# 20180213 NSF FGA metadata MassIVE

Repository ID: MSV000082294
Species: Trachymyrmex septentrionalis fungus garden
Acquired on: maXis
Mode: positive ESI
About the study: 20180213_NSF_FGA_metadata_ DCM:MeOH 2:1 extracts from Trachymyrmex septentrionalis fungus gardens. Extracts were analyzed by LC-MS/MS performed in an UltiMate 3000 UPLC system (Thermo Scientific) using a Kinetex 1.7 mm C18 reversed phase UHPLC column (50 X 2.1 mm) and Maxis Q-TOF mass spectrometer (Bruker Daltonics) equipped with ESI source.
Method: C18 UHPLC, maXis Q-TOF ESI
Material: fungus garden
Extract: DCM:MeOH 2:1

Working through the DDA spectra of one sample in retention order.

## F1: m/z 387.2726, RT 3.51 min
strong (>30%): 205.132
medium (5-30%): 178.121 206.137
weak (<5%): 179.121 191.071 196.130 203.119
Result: The ion is C20H36N4NaO2+. Estimated probability 0.98.

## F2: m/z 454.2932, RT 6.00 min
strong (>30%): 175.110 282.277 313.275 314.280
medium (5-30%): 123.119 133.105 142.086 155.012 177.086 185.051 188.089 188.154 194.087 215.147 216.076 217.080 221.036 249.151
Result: LPE 16:0, C21H44NO7P, [M+H]+; lysophosphatidylethanolamine by its class-specific fragments.
Peak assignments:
142.086 = C7H12NO2+
282.277 = C18H36NO+
313.275 = C19H37O3+

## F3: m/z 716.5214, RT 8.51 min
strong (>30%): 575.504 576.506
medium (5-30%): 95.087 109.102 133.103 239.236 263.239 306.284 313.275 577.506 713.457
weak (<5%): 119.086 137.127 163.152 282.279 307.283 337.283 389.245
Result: [M+H]+ of PE 34:2, C39H74NO8P (rule-based lipid annotation). Only the total of carbons and double bonds is known.
Peak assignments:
95.087 = C7H11+
109.102 = C8H13+
239.236 = C16H31O+
575.504 = C37H67O4+

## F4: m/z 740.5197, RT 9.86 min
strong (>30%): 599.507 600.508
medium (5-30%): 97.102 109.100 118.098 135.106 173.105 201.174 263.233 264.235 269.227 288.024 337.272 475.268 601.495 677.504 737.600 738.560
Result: PE 36:4, C41H74NO8P, [M+H]+; phosphatidylethanolamine by its class-specific fragments.
Peak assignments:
97.102 = C7H13+
109.100 = C8H13+
269.227 = C20H29+
288.024 = C10H11NO7P+
337.272 = C21H37O3+
599.507 = C39H67O4+
600.508 = C35H71NO4P+
601.495 = C35H70O5P+

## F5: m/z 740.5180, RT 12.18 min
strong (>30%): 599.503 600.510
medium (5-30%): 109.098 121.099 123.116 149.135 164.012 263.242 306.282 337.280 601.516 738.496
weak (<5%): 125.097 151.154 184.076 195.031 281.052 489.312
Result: phosphatidylethanolamine; PE 36:4; C41H74NO8P; [M+H]+.
Peak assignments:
123.116 = C9H15+
599.503 = C39H67O4+
600.510 = C35H71NO4P+
